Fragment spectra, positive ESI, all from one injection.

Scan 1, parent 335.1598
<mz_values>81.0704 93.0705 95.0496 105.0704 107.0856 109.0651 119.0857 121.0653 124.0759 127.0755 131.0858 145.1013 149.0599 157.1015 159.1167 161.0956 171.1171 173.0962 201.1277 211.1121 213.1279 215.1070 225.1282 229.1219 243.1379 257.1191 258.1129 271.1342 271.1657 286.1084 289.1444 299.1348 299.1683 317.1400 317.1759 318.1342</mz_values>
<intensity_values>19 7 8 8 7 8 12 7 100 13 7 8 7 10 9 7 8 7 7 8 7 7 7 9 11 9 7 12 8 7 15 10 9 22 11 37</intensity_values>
<annotation>"C6H9+" "C7H9+" "C6H7O+" "C8H9+" "C8H11+" "C7H9O+" "C9H11+" "C8H9O+" "C7H10NO+" "C7H11O2+" "C10H11+" "C11H13+" "C9H9O2+" "C12H13+" "C12H15+" "C11H13O+" "C13H15+" "C12H13O+" "C14H17O+" "C15H15O+" "C15H17O+" "C14H15O2+" "C16H17O+" "C15H17O2+" "C16H19O2+" "" "C15H16NO3+" "" "" "C16H16NO4+" "" "" "" "" "" "C17H20NO5+"</annotation>
Interpretation: Tentative composition C17H23N2O5+. RT = 337 s

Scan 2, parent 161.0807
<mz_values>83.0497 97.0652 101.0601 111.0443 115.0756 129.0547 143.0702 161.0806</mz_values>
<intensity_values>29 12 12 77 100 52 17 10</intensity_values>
<annotation>"C5H7O+" "C6H9O+" "C5H9O2+" "C6H7O2+" "C6H11O2+" "C6H9O3+" "C7H11O3+" "precursor"</annotation>
Interpretation: Ion formula C7H13O4+; adduct and structure open. RT = 337 s

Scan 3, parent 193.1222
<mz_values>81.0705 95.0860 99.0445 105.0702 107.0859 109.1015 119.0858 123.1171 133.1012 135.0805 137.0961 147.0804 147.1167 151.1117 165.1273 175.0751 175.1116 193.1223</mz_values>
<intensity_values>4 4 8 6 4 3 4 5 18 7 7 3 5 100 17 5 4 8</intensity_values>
<annotation>"" "" "C5H7O2+" "C8H9+" "" "" "C9H11+" "C9H15+" "C10H13+" "C9H11O+" "C9H13O+" "" "C11H15+" "C10H15O+" "C11H17O+" "" "C12H15O+" "precursor"</annotation>
Interpretation: Ion formula C12H17O2+; adduct and structure open. RT = 338 s

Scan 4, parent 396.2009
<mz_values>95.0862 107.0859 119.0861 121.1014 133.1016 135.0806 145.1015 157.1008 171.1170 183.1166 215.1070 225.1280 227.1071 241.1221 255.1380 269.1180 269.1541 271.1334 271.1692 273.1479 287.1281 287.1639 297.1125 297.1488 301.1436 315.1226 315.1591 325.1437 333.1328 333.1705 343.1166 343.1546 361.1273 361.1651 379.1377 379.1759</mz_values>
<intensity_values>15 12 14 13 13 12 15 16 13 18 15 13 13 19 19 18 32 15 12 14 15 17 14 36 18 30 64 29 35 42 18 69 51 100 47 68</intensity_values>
<annotation>"C7H11+" "C8H11+" "C9H11+" "C9H13+" "C10H13+" "C9H11O+" "C11H13+" "C12H13+" "C13H15+" "C14H15+" "C14H15O2+" "" "" "" "C17H19O2+" "C17H17O3+" "C18H21O2+" "C17H19O3+" "C18H23O2+" "" "C17H19O4+" "C18H23O3+" "C18H17O4+" "C19H21O3+" "C18H21O4+" "C18H19O5+" "C19H23O4+" "C20H21O4+" "C18H21O6+" "C19H25O5+" "" "C20H23O5+" "" "C20H25O6+" "" "C20H27O7+"</annotation>
Interpretation: Ion C20H30NO7+, likely [M+NH4]+ of C20H26O7; structure open. RT = 339 s

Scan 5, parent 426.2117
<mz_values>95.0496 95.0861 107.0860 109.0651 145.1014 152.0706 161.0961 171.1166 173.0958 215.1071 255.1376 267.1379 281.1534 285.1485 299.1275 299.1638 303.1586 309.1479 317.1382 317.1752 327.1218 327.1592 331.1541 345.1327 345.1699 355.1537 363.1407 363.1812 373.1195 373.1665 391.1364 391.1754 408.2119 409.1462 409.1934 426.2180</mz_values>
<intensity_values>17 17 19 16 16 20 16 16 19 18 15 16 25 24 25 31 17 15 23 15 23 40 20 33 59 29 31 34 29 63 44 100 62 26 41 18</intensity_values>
<annotation>"C6H7O+" "C7H11+" "C8H11+" "C7H9O+" "C11H13+" "C8H10NO2+" "C11H13O+" "C13H15+" "C12H13O+" "C14H15O2+" "" "C18H19O2+" "C19H21O2+" "C18H21O3+" "C18H19O4+" "C19H23O3+" "C18H23O4+" "C20H21O3+" "C18H21O5+" "C19H25O4+" "" "C20H23O4+" "C19H23O5+" "C19H21O6+" "C20H25O5+" "C21H23O5+" "" "C20H27O6+" "" "C21H25O6+" "" "C21H27O7+" "" "" "" ""</annotation>
Interpretation: Ion formula C21H32NO8+; adduct and structure open. RT = 342 s

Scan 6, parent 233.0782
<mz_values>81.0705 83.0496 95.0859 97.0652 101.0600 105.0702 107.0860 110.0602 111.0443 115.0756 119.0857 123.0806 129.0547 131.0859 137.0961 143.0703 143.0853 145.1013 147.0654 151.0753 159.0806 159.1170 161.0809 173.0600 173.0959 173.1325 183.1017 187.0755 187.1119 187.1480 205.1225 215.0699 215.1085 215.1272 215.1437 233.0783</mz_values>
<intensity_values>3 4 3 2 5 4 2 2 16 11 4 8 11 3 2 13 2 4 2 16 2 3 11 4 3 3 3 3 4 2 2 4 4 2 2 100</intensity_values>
<annotation>"C6H9+" "C5H7O+" "C7H11+" "C6H9O+" "C5H9O2+" "C8H9+" "C8H11+" "" "C6H7O2+" "C6H11O2+" "C9H11+" "C8H11O+" "C6H9O3+" "C10H11+" "C9H13O+" "C7H11O3+" "" "" "C6H11O4+" "C9H11O2+" "C11H11O+" "" "C7H13O4+" "C11H9O2+" "" "" "" "" "" "" "" "" "" "" "" "precursor"</annotation>
Interpretation: Ion C11H14NaO4+, likely [M+Na]+ of C11H14O4; structure open. Another ion of the same compound would help confirm this. RT = 342 s

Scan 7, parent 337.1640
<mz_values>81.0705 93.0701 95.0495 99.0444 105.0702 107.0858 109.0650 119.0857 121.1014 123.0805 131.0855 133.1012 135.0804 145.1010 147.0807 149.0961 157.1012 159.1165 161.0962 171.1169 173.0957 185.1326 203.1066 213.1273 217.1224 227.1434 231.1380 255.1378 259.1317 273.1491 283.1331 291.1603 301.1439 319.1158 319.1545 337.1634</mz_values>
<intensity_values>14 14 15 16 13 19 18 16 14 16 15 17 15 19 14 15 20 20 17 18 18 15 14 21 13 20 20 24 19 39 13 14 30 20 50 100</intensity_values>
<annotation>"C6H9+" "C7H9+" "C6H7O+" "C5H7O2+" "C8H9+" "C8H11+" "C7H9O+" "C9H11+" "C9H13+" "C8H11O+" "C10H11+" "C10H13+" "C9H11O+" "C11H13+" "C10H11O+" "C10H13O+" "C12H13+" "C12H15+" "C11H13O+" "C13H15+" "C12H13O+" "C14H17+" "C13H15O2+" "C15H17O+" "C14H17O2+" "C16H19O+" "C15H19O2+" "C17H19O2+" "" "C17H21O3+" "C18H19O3+" "C17H23O4+" "C18H21O4+" "" "C18H23O5+" "precursor"</annotation>
Interpretation: Ion formula C18H25O6+; adduct and structure open. RT = 343 s

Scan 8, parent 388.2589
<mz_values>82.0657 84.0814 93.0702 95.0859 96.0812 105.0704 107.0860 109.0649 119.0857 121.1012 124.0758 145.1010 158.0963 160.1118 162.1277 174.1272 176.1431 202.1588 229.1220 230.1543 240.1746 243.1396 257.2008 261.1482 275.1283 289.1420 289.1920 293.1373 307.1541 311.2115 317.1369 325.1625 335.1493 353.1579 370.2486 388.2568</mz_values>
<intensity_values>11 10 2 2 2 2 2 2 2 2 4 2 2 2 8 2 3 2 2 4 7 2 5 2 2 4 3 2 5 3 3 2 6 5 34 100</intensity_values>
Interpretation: Unknown. RT = 343 s

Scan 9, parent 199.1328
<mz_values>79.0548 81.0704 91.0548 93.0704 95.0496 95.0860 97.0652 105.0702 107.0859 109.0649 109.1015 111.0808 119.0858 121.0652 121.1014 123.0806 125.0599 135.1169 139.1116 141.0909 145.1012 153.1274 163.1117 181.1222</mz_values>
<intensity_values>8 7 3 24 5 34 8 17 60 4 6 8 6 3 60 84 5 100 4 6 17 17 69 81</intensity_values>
<annotation>"C6H7+" "C6H9+" "C7H7+" "C7H9+" "C6H7O+" "C7H11+" "C6H9O+" "C8H9+" "C8H11+" "C7H9O+" "C8H13+" "C7H11O+" "C9H11+" "C8H9O+" "C9H13+" "C8H11O+" "C7H9O2+" "C10H15+" "C9H15O+" "" "C11H13+" "C10H17O+" "C11H15O+" "C11H17O2+"</annotation>
Interpretation: Level 3: related to the [M+H]+ ion of Loliolide, CC1(C)CC(O)CC2(C)OC(=O)C=C12, with +H2 (+2.0157 Da). Likely C11H18O3, observed as [M+H]+. Reads as two more hydrogens (a reduced form). The formula is firmer than the structure. RT = 343 s

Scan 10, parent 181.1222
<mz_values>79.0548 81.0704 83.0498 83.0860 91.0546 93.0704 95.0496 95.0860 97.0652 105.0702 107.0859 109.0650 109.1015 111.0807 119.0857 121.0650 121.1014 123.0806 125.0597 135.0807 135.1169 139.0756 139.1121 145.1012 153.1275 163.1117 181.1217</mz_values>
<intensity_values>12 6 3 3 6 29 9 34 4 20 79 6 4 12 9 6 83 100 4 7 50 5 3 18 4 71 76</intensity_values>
<annotation>"C6H7+" "C6H9+" "" "" "C7H7+" "C7H9+" "C6H7O+" "C7H11+" "C6H9O+" "C8H9+" "C8H11+" "C7H9O+" "C8H13+" "C7H11O+" "C9H11+" "C8H9O+" "C9H13+" "C8H11O+" "C7H9O2+" "C9H11O+" "C10H15+" "C8H11O2+" "" "C11H13+" "" "C11H15O+" "precursor"</annotation>
Interpretation: Ion formula C11H17O2+; adduct and structure open. RT = 344 s

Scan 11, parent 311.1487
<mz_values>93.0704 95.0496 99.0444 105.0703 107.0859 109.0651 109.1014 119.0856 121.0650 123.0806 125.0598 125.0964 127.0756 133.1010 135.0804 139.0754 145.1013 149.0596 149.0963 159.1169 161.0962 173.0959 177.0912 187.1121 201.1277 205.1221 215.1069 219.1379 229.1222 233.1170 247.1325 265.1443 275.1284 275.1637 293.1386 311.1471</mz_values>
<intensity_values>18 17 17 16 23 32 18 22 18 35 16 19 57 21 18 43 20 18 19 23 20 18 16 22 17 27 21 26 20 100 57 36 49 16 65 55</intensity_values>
<annotation>"C7H9+" "C6H7O+" "" "C8H9+" "C8H11+" "C7H9O+" "C8H13+" "C9H11+" "C8H9O+" "C8H11O+" "C7H9O2+" "" "C7H11O2+" "C10H13+" "C9H11O+" "C8H11O2+" "C11H13+" "C9H9O2+" "" "C12H15+" "C11H13O+" "C12H13O+" "C11H13O2+" "C13H15O+" "C14H17O+" "C13H17O2+" "C14H15O2+" "C14H19O2+" "C15H17O2+" "C14H17O3+" "C15H19O3+" "" "C16H19O4+" "" "C16H21O5+" "precursor"</annotation>
Interpretation: Level 3: related to the [M+H]+ ion of Verrucarol, CC1=CC2OC3CC(O)C(C)(C2(CO)CC1)C31CO1, with +CO2 (+43.9898 Da). Formula C16H22O6, [M+H]+. Treat the relationship as a lead only. RT = 344 s

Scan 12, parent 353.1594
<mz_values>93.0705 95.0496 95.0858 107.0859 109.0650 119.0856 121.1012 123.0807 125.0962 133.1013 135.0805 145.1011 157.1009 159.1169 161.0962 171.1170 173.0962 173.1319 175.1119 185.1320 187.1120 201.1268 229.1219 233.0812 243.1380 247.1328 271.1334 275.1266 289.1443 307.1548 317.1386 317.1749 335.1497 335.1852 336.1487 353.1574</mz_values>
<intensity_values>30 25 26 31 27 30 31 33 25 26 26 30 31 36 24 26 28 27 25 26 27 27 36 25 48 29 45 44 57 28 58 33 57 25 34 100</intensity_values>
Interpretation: No annotation. RT = 345 s

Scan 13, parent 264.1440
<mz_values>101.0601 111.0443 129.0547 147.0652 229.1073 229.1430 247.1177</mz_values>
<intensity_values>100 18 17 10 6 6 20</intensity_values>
<annotation>"C5H9O2+" "C6H7O2+" "C6H9O3+" "C6H11O4+" "C11H17O5+" "" "C11H19O6+"</annotation>
Interpretation: Ion formula C11H22NO6+; adduct and structure open. RT = 346 s

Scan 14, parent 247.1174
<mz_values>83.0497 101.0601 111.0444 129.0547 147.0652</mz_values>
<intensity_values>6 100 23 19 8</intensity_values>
<annotation>"C5H7O+" "C5H9O2+" "C6H7O2+" "C6H9O3+" "C6H11O4+"</annotation>
Interpretation: Tentative composition C11H19O6+. RT = 348 s

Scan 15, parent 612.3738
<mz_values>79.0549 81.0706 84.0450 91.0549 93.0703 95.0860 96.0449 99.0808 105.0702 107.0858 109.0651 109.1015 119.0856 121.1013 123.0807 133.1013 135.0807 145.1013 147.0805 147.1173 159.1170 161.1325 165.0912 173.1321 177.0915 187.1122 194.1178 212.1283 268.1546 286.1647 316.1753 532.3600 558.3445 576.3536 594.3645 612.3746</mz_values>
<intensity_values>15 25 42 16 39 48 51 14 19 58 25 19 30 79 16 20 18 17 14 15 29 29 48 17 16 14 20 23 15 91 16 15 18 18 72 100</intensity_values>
<annotation>"C6H7+" "C6H9+" "C4H6NO+" "C7H7+" "C7H9+" "C7H11+" "C5H6NO+" "C6H11O+" "C8H9+" "C8H11+" "C7H9O+" "C8H13+" "C9H11+" "C9H13+" "C8H11O+" "C10H13+" "C9H11O+" "C11H13+" "C10H11O+" "C11H15+" "C12H15+" "C12H17+" "C10H13O2+" "C13H17+" "C11H13O2+" "C13H15O+" "C11H16NO2+" "C11H18NO3+" "C14H22NO4+" "C14H24NO5+" "C15H26NO6+" "" "C32H48NO7+" "C32H50NO8+" "C32H52NO9+" "precursor"</annotation>
Interpretation: Ion formula C32H54NO10+; adduct and structure open. RT = 348 s

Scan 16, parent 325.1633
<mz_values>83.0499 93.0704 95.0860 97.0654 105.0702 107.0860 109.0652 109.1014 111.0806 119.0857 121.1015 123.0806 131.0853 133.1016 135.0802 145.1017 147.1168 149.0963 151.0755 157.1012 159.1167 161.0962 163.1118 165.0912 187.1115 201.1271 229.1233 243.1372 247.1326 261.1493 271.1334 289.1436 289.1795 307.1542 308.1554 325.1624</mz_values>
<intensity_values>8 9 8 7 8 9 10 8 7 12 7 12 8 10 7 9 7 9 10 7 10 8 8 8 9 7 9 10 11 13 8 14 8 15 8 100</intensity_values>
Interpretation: No annotation. RT = 350 s

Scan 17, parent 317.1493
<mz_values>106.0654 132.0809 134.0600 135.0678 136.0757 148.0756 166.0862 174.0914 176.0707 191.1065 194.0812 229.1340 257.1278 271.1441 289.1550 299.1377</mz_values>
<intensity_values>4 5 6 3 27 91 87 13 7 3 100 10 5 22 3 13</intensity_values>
<annotation>"C7H8N+" "C9H10N+" "C8H8NO+" "" "C8H10NO+" "C9H10NO+" "C9H12NO2+" "C11H12NO+" "C10H10NO2+" "" "C10H12NO3+" "C14H17N2O+" "" "C16H19N2O2+" "" ""</annotation>
Interpretation: Ion C17H21N2O4+, likely [M+H]+ of C17H20N2O4; structure open. RT = 350 s.
Candidates for C17H20N2O4 [M+H]+, with the chance of each: Cc1c(C=O)[nH]c(Cc2[nH]c(C=O)c(C)c2CCC(=O)O)c1C (in silico), p=13%; Cc1c(C=O)[nH]c(Cc2[nH]c(C=O)c(CCC(=O)O)c2C)c1C (in silico), p=3%; none of these, p=84%

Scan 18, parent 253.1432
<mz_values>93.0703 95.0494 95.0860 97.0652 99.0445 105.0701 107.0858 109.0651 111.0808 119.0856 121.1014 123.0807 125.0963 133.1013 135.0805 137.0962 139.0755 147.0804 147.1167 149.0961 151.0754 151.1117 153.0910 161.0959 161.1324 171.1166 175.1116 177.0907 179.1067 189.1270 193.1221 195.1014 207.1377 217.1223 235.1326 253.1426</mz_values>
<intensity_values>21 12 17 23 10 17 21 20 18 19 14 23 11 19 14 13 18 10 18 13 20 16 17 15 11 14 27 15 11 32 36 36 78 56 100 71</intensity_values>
<annotation>"C7H9+" "C6H7O+" "C7H11+" "C6H9O+" "C5H7O2+" "C8H9+" "C8H11+" "C7H9O+" "C7H11O+" "C9H11+" "C9H13+" "C8H11O+" "C8H13O+" "C10H13+" "C9H11O+" "C9H13O+" "C8H11O2+" "C10H11O+" "C11H15+" "C10H13O+" "C9H11O2+" "C10H15O+" "C9H13O2+" "C11H13O+" "C12H17+" "C13H15+" "C12H15O+" "C11H13O2+" "C11H15O2+" "C13H17O+" "C12H17O2+" "C11H15O3+" "C13H19O2+" "C14H17O2+" "C14H19O3+" "precursor"</annotation>
Interpretation: Ion C14H21O4+, likely [M+H]+ of C14H20O4; structure open. RT = 351 s

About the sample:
Source given for the study: environmental samples
MS platform: Q Exactive
Setting: nearshore
Depth (m): 14
Method: C18 reverse phase, Q Exactive
Material: seawater dissolved organic matter
Extract: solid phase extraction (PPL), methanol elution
Dataset: DOM samples from Aruba 2019
Keywords: dissolved organic matter
